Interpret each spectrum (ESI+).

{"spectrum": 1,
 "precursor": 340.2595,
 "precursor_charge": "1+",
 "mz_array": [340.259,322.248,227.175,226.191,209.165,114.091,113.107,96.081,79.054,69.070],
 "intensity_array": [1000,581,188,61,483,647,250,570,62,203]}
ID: Composition C18H34N3O3+; not identified further. Class: Lactams. Eluted at 3.9 min.
Annotated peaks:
- 69.070 C5H9+
- 79.054 C6H7+
- 96.081 C6H10N+
- 113.107 C6H13N2+
- 114.091 C6H12NO+
- 209.165 C12H21N2O+
- 226.191 C12H24N3O+
- 227.175 C12H23N2O2+
- 322.248 C18H32N3O2+
- 340.259 C18H34N3O3+ precursor

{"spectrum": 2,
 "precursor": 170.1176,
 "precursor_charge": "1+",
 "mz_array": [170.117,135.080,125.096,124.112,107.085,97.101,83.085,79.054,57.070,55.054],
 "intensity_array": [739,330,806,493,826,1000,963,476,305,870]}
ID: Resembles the [M+H-H2O]+ spectrum of Azelaic acid (O=C(O)CCCCCCCC(=O)O, m/z 171.1016); the precursor differs by +HN -O. Ion formula C9H16NO2+. The link is tentative. Eluted at 4.0 min.
Annotated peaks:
- 55.054 C4H7+
- 79.054 C6H7+
- 83.085 C6H11+
- 97.101 C7H13+
- 107.085 C8H11+
- 124.112 C8H14N+
- 125.096 C8H13O+
- 135.080 C9H11O+
- 170.117 C9H16NO2+ precursor

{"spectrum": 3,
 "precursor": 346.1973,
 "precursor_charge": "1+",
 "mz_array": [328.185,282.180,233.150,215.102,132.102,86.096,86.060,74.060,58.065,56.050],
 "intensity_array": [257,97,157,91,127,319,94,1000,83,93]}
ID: Likely formula C15H27N3O6 ([M+H]+, ion C15H28N3O6+). Class: Carboxylic acids and derivatives. Eluted at 4.0 min.
Annotated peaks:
- 56.050 C3H6N+
- 58.065 C3H8N+
- 74.060 C3H8NO+
- 86.060 C4H8NO+
- 86.096 C5H12N+
- 132.102 C6H14NO2+
- 215.102 C9H15N2O4+
- 233.150 C10H21N2O4+
- 282.180 C14H24N3O3+

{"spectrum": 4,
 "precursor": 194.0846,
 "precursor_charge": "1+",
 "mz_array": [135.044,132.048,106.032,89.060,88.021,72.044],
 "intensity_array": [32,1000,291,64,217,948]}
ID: Likely formula C7H15NO3S ([M+H]+, ion C7H16NO3S+). Eluted at 4.1 min.
Structure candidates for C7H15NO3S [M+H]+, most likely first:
- CN(C)C(=S)OCCOCCO (in silico): 10%
- CC(OCCO)SC(=O)N(C)C (in silico): 3%
- not listed: 87%
Annotated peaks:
- 72.044 C3H6NO+
- 88.021 C3H6NS+
- 89.060 C4H9O2+
- 106.032 C3H8NOS+
- 132.048 C5H10NOS+

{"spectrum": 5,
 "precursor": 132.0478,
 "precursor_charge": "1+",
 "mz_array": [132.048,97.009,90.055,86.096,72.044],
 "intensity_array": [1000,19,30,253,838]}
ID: Composition C5H10NOS+; not identified further. May be an in-source fragment. Eluted at 4.1 min.
Annotated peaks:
- 72.044 C3H6NO+
- 132.048 C5H10NOS+ precursor

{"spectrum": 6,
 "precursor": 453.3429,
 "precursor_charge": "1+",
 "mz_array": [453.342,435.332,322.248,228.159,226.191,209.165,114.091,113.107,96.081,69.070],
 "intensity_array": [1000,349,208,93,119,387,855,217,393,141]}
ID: Composition C24H45N4O4+; not identified further. Class: Lactams. Eluted at 4.2 min.
Annotated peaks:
- 69.070 C5H9+
- 96.081 C6H10N+
- 113.107 C6H13N2+
- 114.091 C6H12NO+
- 209.165 C12H21N2O+
- 226.191 C12H24N3O+
- 228.159 C12H22NO3+
- 322.248 C18H32N3O2+
- 435.332 C24H43N4O3+
- 453.342 C24H45N4O4+ precursor

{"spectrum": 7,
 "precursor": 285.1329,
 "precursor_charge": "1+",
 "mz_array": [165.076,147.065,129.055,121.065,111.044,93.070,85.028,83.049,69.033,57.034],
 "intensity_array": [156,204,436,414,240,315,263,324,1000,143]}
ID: Likely formula C14H20O6 ([M+H]+, ion C14H21O6+). Eluted at 4.2 min.
Structure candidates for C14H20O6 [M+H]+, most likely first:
- Cc1ccc(C2OCC(O)C(C(O)C(O)CO)O2)cc1: 11%
- Cc1ccc(C2OC(CO)C(O)C(C(O)CO)O2)cc1: 9%
- OCC(O)C1OCc2ccccc2COC1C(O)CO: 6%
- not listed: 74%
Annotated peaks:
- 57.034 C3H5O+
- 69.033 C4H5O+
- 83.049 C5H7O+
- 85.028 C4H5O2+
- 93.070 C7H9+
- 111.044 C6H7O2+
- 121.065 C8H9O+
- 129.055 C6H9O3+
- 147.065 C6H11O4+
- 165.076 C6H13O5+

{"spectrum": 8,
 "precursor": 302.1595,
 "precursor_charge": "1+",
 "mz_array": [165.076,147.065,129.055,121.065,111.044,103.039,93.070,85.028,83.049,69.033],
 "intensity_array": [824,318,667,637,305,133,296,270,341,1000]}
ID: Likely formula C14H20O6 ([M+NH4]+, ion C14H24NO6+). Eluted at 4.2 min.
Structure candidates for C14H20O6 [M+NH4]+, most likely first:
- Cc1ccc(C2OC(CO)C(O)C(C(O)CO)O2)cc1: 17%
- Cc1ccc(C2OCC(O)C(C(O)C(O)CO)O2)cc1: 12%
- not listed: 71%
Annotated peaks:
- 69.033 C4H5O+
- 83.049 C5H7O+
- 85.028 C4H5O2+
- 93.070 C7H9+
- 103.039 C4H7O3+
- 111.044 C6H7O2+
- 121.065 C8H9O+
- 129.055 C6H9O3+
- 147.065 C6H11O4+
- 165.076 C6H13O5+

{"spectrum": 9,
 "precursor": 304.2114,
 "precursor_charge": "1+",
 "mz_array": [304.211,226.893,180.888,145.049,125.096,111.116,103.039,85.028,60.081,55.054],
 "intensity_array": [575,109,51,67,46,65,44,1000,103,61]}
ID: [M+H]+ of CAR 8:0;O, C15H29NO5 (rule-based lipid annotation). Eluted at 4.3 min.
Annotated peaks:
- 55.054 C4H7+
- 60.081 C3H10N+
- 85.028 C4H5O2+
- 103.039 C4H7O3+
- 111.116 C8H15+
- 125.096 C8H13O+
- 145.049 C6H9O4+
- 304.211 C15H30NO5+ precursor

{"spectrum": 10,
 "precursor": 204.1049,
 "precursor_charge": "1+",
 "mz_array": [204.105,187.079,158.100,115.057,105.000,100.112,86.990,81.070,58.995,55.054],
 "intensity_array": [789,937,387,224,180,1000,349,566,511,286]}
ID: Composition C9H18NO2S+; not identified further. Class: Carboxylic acids and derivatives. Eluted at 4.4 min.
Annotated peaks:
- 55.054 C4H7+
- 58.995 C2H3S+
- 81.070 C6H9+
- 86.990 C3H3OS+
- 100.112 C6H14N+
- 105.000 C3H5O2S+
- 115.057 C6H11S+
- 158.100 C8H16NS+
- 187.079 C9H15O2S+
- 204.105 C9H18NO2S+ precursor

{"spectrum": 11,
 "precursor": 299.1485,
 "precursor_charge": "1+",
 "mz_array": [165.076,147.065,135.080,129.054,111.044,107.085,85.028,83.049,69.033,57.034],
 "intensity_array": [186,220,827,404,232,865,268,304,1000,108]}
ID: Likely formula C15H22O6 ([M+H]+, ion C15H23O6+). Eluted at 4.5 min.
Structure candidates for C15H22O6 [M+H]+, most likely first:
- Cc1ccc(C2OCC(O)C(C(O)C(O)CO)O2)cc1C: 14%
- Cc1ccc(C2OC(CO)C(O)C(C(O)CO)O2)cc1C: 11%
- Cc1ccc(C2OCC(O)C(C(O)C(O)CO)O2)c(C)c1: 5%
- not listed: 70%
Annotated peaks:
- 57.034 C3H5O+
- 69.033 C4H5O+
- 83.049 C5H7O+
- 85.028 C4H5O2+
- 107.085 C8H11+
- 111.044 C6H7O2+
- 129.054 C6H9O3+
- 135.080 C9H11O+
- 147.065 C6H11O4+
- 165.076 C6H13O5+

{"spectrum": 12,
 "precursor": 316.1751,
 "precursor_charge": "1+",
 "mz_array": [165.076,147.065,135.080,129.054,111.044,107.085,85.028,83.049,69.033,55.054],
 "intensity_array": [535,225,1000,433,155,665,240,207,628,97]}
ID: Composition C15H26NO6+; not identified further. Eluted at 4.5 min.
Annotated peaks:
- 55.054 C4H7+
- 69.033 C4H5O+
- 83.049 C5H7O+
- 85.028 C4H5O2+
- 107.085 C8H11+
- 111.044 C6H7O2+
- 129.054 C6H9O3+
- 135.080 C9H11O+
- 147.065 C6H11O4+
- 165.076 C6H13O5+

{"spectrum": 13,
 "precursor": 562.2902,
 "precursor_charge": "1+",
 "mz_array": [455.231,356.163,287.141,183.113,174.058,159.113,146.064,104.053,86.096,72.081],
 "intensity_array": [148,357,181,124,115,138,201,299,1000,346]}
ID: Likely formula C24H43N5O8S ([M+H]+, ion C24H44N5O8S+). Class: Carboxylic acids and derivatives. Eluted at 4.7 min.
Structure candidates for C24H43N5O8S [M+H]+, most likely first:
- CSCCC(NC(C)=O)C(=O)NC(CC(C)C)C(=O)NC(CO)C(=O)NC(C(=O)NC(C)C(=O)O)C(C)C (in silico): 16%
- not listed: 84%
Annotated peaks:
- 72.081 C4H10N+
- 86.096 C5H12N+
- 104.053 C4H10NS+
- 146.064 C6H12NOS+
- 159.113 C7H15N2O2+
- 174.058 C7H12NO2S+
- 183.113 C9H15N2O2+
- 356.163 C16H26N3O4S+
- 455.231 C21H35N4O5S+

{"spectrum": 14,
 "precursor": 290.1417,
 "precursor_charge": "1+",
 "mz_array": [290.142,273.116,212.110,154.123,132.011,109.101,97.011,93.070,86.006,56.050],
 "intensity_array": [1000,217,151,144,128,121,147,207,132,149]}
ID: Likely formula C13H23NO4S ([M+H]+, ion C13H24NO4S+). Class: Carboxylic acids and derivatives. Eluted at 4.8 min.
Structure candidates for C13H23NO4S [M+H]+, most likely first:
- COC(=O)CCCCCCCC1NC(C(=O)O)CS1 (in silico): 19%
- not listed: 81%
Annotated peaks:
- 56.050 C3H6N+
- 86.006 C3H4NS+
- 93.070 C7H9+
- 97.011 C5H5S+
- 109.101 C8H13+
- 132.011 C4H6NO2S+
- 154.123 C9H16NO+
- 212.110 C11H18NOS+
- 273.116 C13H21O4S+
- 290.142 C13H24NO4S+ precursor

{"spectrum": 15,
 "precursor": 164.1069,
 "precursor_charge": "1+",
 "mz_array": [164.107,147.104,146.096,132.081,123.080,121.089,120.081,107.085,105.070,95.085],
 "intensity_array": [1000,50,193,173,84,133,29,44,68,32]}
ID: Composition C10H14NO+; not identified further. Class: Benzene and substituted derivatives. Eluted at 4.8 min.
Annotated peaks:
- 95.085 C7H11+
- 105.070 C8H9+
- 107.085 C8H11+
- 121.089 C8H11N+•
- 123.080 C8H11O+
- 132.081 C9H10N+
- 146.096 C10H12N+
- 147.104 C10H13N+•
- 164.107 C10H14NO+ precursor

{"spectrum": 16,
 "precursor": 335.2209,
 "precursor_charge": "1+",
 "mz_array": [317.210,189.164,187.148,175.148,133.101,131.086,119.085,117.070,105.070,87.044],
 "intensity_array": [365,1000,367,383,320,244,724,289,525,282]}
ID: Composition C20H31O4+; not identified further. Eluted at 5.3 min.
Annotated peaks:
- 87.044 C4H7O2+
- 105.070 C8H9+
- 117.070 C9H9+
- 119.085 C9H11+
- 131.086 C10H11+
- 133.101 C10H13+
- 175.148 C13H19+
- 187.148 C14H19+
- 189.164 C14H21+
- 317.210 C20H29O3+

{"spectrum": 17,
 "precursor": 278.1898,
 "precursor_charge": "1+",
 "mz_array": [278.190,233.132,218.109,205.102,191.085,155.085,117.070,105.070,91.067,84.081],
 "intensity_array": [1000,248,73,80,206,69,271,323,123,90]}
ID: Composition C20H24N+; not identified further. Class: Dibenzocycloheptenes. Eluted at 5.4 min.
Annotated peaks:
- 84.081 C5H10N+
- 105.070 C8H9+
- 117.070 C9H9+
- 155.085 C12H11+
- 191.085 C15H11+
- 205.102 C16H13+
- 218.109 C17H14+•
- 233.132 C18H17+
- 278.190 C20H24N+ precursor

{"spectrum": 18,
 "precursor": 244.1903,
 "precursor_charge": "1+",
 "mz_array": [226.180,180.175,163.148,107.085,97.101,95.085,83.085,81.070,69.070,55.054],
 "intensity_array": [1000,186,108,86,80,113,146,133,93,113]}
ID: Likely formula C13H25NO3 ([M+H]+, ion C13H26NO3+). Class: Fatty Acyls. Eluted at 5.4 min.
Structure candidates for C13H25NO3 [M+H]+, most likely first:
- 13-amino-13-oxotridecanoic acid, NC(=O)CCCCCCCCCCCC(=O)O (in silico): 21%
- not listed: 79%
Annotated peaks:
- 55.054 C4H7+
- 69.070 C5H9+
- 81.070 C6H9+
- 83.085 C6H11+
- 95.085 C7H11+
- 97.101 C7H13+
- 107.085 C8H11+
- 163.148 C12H19+
- 180.175 C12H22N+
- 226.180 C13H24NO2+

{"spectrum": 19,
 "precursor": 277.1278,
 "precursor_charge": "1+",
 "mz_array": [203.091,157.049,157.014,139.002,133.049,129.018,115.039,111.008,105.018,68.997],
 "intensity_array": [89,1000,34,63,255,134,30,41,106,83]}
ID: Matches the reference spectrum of Triethyl citrate. Formula C12H20O7, ion [M+H]+, structure CCOC(=O)CC(O)(CC(=O)OCC)C(=O)OCC. Class: Carboxylic acids and derivatives. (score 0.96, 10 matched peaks). Eluted at 5.5 min.
Annotated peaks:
- 68.997 C3HO2+
- 105.018 C3H5O4+
- 111.008 C5H3O3+
- 115.039 C5H7O3+
- 129.018 C5H5O4+
- 133.049 C5H9O4+
- 157.049 C7H9O4+
- 203.091 C9H15O5+

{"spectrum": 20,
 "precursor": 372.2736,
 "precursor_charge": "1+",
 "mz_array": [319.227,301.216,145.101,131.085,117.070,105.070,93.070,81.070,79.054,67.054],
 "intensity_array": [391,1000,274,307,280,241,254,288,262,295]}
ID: [M+NH4]+, C20H34O5, CCCCCC(O)C=CC1C(O)CC(O)C1CC=CCCCC(=O)O, dinoprost [level 2]. Class: Lipids and lipid-like molecules / Fatty Acyls. Eluted at 5.6 min.
Annotated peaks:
- 67.054 C5H7+
- 79.054 C6H7+
- 81.070 C6H9+
- 93.070 C7H9+
- 105.070 C8H9+
- 117.070 C9H9+
- 131.085 C10H11+
- 145.101 C11H13+
- 301.216 C20H29O2+
- 319.227 C20H31O3+

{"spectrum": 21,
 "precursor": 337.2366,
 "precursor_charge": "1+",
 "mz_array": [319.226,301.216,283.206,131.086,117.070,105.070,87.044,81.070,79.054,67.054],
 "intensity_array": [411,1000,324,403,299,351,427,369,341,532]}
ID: Composition C20H33O4+; not identified further. Eluted at 5.6 min.
Structure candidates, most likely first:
- dinoprost, CCCCCC(O)C=CC1C(O)CC(O)C1CC=CCCCC(=O)O as [M+H-H2O]+: 30%
- PGB1, CCCCCC(O)C=CC1=C(CCCCCCC(=O)O)C(=O)CC1 as [M+H]+: 26%
- Prostaglandin F2-alpha 1,11-lactone, CCCCCC(O)C=CC1C2CC(O)C1CC=CCCCC(=O)O2 as [M+H]+: 4%
- not listed: 40%
Annotated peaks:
- 67.054 C5H7+
- 79.054 C6H7+
- 81.070 C6H9+
- 87.044 C4H7O2+
- 105.070 C8H9+
- 117.070 C9H9+
- 131.086 C10H11+
- 283.206 C20H27O+
- 301.216 C20H29O2+
- 319.226 C20H31O3+

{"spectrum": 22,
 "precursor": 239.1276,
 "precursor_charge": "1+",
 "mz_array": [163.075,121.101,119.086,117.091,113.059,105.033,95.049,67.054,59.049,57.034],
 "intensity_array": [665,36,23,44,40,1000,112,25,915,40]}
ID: Likely formula C13H18O4 ([M+H]+, ion C13H19O4+). Eluted at 5.7 min.
Structure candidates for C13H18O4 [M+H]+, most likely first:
- 2-[2-(2-methoxyethoxy)ethoxy]-1-phenylethanone, COCCOCCOCC(=O)c1ccccc1: 14%
- 1-(2-hydroxypropoxy)propan-2-yl benzoate, CC(O)COCC(C)OC(=O)c1ccccc1: 9%
- not listed: 77%
Annotated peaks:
- 59.049 C3H7O+
- 95.049 C6H7O+
- 105.033 C7H5O+
- 117.091 C6H13O2+
- 163.075 C10H11O2+

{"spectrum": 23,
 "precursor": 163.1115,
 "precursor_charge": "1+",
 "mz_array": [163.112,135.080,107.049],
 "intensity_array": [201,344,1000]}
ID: Composition C11H15O+; not identified further. Eluted at 5.8 min.
Annotated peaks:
- 107.049 C7H7O+
- 135.080 C9H11O+
- 163.112 C11H15O+ precursor

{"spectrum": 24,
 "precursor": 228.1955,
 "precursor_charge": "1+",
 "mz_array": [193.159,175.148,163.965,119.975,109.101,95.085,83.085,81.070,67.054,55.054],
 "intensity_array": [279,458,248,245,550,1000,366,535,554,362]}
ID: Composition C13H26NO2+; not identified further. Eluted at 5.9 min.
Annotated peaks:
- 55.054 C4H7+
- 67.054 C5H7+
- 81.070 C6H9+
- 83.085 C6H11+
- 95.085 C7H11+
- 109.101 C8H13+
- 175.148 C13H19+
- 193.159 C13H21O+

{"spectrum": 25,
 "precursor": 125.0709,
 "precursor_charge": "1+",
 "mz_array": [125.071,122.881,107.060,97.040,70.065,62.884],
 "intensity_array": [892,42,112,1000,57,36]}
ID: Likely formula C6H8N2O ([M+H]+, ion C6H9N2O+). Eluted at 5.9 min.
Structure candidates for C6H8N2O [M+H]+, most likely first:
- 3-ethoxypyridazine, CCOc1cccnn1: 33%
- 2-ethoxypyrazine, CCOc1cnccn1: 19%
- 2-ethylpyridazin-3-one, CCn1ncccc1=O: 4%
- not listed: 44%
Annotated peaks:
- 70.065 C4H8N+
- 97.040 C4H5N2O+
- 107.060 C6H7N2+
- 125.071 C6H9N2O+ precursor

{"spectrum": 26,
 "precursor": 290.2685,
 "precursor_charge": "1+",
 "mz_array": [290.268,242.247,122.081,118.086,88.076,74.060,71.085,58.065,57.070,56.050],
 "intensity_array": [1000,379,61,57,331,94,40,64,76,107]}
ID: Composition C16H36NO3+; not identified further. Class: Organonitrogen compounds. Eluted at 6.0 min.
Annotated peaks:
- 56.050 C3H6N+
- 57.070 C4H9+
- 58.065 C3H8N+
- 71.085 C5H11+
- 74.060 C3H8NO+
- 88.076 C4H10NO+
- 118.086 C5H12NO2+
- 122.081 C4H12NO3+
- 242.247 C15H32NO+
- 290.268 C16H36NO3+ precursor

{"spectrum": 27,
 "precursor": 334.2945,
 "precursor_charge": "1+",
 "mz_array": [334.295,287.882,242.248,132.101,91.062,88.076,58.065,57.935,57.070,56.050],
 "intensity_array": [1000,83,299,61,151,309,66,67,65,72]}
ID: Composition C18H40NO4+; not identified further. Class: Organonitrogen compounds. Eluted at 6.1 min.
Annotated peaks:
- 56.050 C3H6N+
- 57.070 C4H9+
- 58.065 C3H8N+
- 88.076 C4H10NO+
- 132.101 C6H14NO2+
- 242.248 C15H32NO+
- 334.295 C18H40NO4+ precursor

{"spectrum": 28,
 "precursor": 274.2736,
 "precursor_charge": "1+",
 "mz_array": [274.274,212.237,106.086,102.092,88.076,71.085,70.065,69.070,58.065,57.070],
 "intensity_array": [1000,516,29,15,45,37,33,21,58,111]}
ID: Likely formula C16H35NO2 ([M+H]+, ion C16H36NO2+). Eluted at 6.1 min.
Structure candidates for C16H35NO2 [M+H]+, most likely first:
- 2-[2-(dodecylamino)ethoxy]ethanol, CCCCCCCCCCCCNCCOCCO: 8%
- Lauryldiethanolamine, CCCCCCCCCCCCN(CCO)CCO: 5%
- not listed: 87%
Annotated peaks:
- 57.070 C4H9+
- 58.065 C3H8N+
- 69.070 C5H9+
- 70.065 C4H8N+
- 71.085 C5H11+
- 88.076 C4H10NO+
- 106.086 C4H12NO2+
- 212.237 C14H30N+
- 274.274 C16H36NO2+ precursor

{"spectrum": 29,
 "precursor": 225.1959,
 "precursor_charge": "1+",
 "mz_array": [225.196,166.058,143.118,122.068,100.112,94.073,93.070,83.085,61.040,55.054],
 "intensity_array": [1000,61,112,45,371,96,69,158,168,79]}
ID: [M+H]+ of C13H24N2O: Dicyclohexylurea, O=C(NC1CCCCC1)NC1CCCCC1. Class: Organic carbonic acids and derivatives. Eluted at 6.1 min.
Structure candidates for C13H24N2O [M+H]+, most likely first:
- Dicyclohexylurea, O=C(NC1CCCCC1)NC1CCCCC1: 96%
- not listed: 4%
Annotated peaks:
- 55.054 C4H7+
- 83.085 C6H11+ (*C1CCCCC1)
- 93.070 C7H9+
- 100.112 C6H14N+ (*NC1CCCCC1)
- 143.118 C7H15N2O+ (*NC(=O)NC1CCCCC1)
- 225.196 C13H25N2O+ precursor

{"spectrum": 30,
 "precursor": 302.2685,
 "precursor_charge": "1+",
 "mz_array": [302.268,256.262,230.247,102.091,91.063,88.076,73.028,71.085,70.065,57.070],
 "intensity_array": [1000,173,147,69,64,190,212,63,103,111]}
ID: Likely formula C17H35NO3 ([M+H]+, ion C17H36NO3+). Eluted at 6.1 min.
Annotated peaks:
- 57.070 C4H9+
- 70.065 C4H8N+
- 71.085 C5H11+
- 73.028 C3H5O2+
- 88.076 C4H10NO+
- 102.091 C5H12NO+
- 230.247 C14H32NO+
- 256.262 C16H34NO+
- 302.268 C17H36NO3+ precursor

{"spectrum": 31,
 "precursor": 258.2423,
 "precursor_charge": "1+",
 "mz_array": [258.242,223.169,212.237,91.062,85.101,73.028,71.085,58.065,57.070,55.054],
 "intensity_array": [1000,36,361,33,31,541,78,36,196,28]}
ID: Likely formula C15H31NO2 ([M+H]+, ion C15H32NO2+). Class: Carboxylic acids and derivatives. Eluted at 6.1 min.
Annotated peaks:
- 55.054 C4H7+
- 57.070 C4H9+
- 58.065 C3H8N+
- 71.085 C5H11+
- 73.028 C3H5O2+
- 85.101 C6H13+
- 212.237 C14H30N+
- 258.242 C15H32NO2+ precursor

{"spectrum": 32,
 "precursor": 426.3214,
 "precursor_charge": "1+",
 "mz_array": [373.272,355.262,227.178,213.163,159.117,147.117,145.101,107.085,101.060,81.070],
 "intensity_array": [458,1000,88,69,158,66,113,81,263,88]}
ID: [M+NH4]+ of C24H40O5. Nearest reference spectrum cholic acid, CC(CCC(=O)O)C1CCC2C3C(O)CC4CC(O)CCC4(C)C3CC(O)C12C; the fit is partial, so an isomer is as likely. (Lipids and lipid-like molecules > Steroids and steroid derivatives). Eluted at 6.2 min.
Annotated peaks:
- 81.070 C6H9+
- 101.060 C5H9O2+
- 107.085 C8H11+
- 145.101 C11H13+
- 147.117 C11H15+
- 159.117 C12H15+
- 213.163 C16H21+
- 355.262 C24H35O2+
- 373.272 C24H37O3+

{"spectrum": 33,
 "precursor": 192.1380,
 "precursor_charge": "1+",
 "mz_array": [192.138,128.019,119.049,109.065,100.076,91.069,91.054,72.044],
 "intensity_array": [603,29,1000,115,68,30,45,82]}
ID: Composition C12H18NO+; not identified further. Class: Benzene and substituted derivatives. Eluted at 6.2 min.
Annotated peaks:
- 72.044 C3H6NO+
- 91.054 C7H7+
- 100.076 C5H10NO+
- 109.065 C7H9O+
- 119.049 C8H7O+
- 192.138 C12H18NO+ precursor

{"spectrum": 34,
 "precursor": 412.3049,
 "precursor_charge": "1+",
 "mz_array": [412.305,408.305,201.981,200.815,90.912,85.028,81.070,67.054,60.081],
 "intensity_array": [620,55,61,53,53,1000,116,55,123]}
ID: acylcarnitine; CAR 16:2;O; C23H41NO5; [M+H]+. Eluted at 6.2 min.
Annotated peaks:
- 60.081 C3H10N+
- 67.054 C5H7+
- 81.070 C6H9+
- 85.028 C4H5O2+
- 412.305 C23H42NO5+ precursor

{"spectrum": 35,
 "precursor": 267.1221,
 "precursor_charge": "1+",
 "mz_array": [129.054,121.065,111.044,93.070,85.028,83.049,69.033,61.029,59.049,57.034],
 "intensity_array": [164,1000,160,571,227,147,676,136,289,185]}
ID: Composition C14H19O5+; not identified further. Eluted at 6.3 min.
Structure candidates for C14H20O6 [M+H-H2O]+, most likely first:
- Cc1ccc(C2OC(CO)C(O)C(C(O)CO)O2)cc1: 6%
- Cc1ccc(C2OCC(O)C(C(O)C(O)CO)O2)cc1: 6%
- not listed: 88%
Annotated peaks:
- 57.034 C3H5O+
- 59.049 C3H7O+
- 61.029 C2H5O2+
- 69.033 C4H5O+
- 83.049 C5H7O+
- 85.028 C4H5O2+
- 93.070 C7H9+
- 111.044 C6H7O2+
- 121.065 C8H9O+
- 129.054 C6H9O3+

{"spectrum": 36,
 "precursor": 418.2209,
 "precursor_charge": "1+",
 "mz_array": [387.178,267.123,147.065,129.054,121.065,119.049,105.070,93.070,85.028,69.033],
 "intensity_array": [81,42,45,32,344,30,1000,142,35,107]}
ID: Level 4: C22H29N5O2 | [M+Na]+. Eluted at 6.3 min.
Annotated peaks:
- 69.033 C4H5O+
- 93.070 C7H9+
- 105.070 C8H9+
- 121.065 C8H9O+
- 387.178 C21H24N4NaO2+

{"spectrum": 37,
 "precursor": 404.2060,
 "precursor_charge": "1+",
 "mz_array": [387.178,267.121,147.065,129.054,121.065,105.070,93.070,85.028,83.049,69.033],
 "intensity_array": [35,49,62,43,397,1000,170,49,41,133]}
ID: Likely formula C22H26O6 ([M+NH4]+, ion C22H30NO6+). Eluted at 6.3 min.
Structure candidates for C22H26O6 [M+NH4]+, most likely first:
- Cc1ccc(C2OC3COC(c4ccc(C)cc4)OC3C(C(O)CO)O2)cc1: 47%
- Cc1ccc(C2OCC(C(O)C(O)C3COC(c4ccc(C)cc4)O3)O2)cc1: 9%
- Cc1ccccc1C1OC2COC(c3ccccc3C)OC2C(C(O)CO)O1: 4%
- Cc1ccc(C2OCC(C3OC(c4ccc(C)cc4)OC3C(O)CO)O2)cc1: 3%
- not listed: 37%
Annotated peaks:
- 69.033 C4H5O+
- 83.049 C5H7O+
- 85.028 C4H5O2+
- 93.070 C7H9+
- 105.070 C8H9+
- 121.065 C8H9O+
- 129.054 C6H9O3+
- 147.065 C6H11O4+

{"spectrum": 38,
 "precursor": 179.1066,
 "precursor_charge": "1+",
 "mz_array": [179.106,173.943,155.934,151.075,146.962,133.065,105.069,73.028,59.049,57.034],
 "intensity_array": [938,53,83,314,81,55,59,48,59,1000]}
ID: Likely formula C11H14O2 ([M+H]+, ion C11H15O2+). Eluted at 6.3 min.
Structure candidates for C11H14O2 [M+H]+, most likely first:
- 1-(4-ethoxyphenyl)propan-1-one, CCOc1ccc(C(=O)CC)cc1: 19%
- 5-phenylvaleric acid, O=C(O)CCCCc1ccccc1: 5%
- not listed: 76%
Annotated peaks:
- 57.034 C3H5O+
- 59.049 C3H7O+
- 73.028 C3H5O2+
- 105.069 C8H9+
- 133.065 C9H9O+
- 151.075 C9H11O2+
- 179.106 C11H15O2+ precursor

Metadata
Source: Mus musculus
Acquired on: Q Exactive
Sample: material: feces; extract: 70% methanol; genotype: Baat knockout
Title: BAAT knockout mouse metabolome
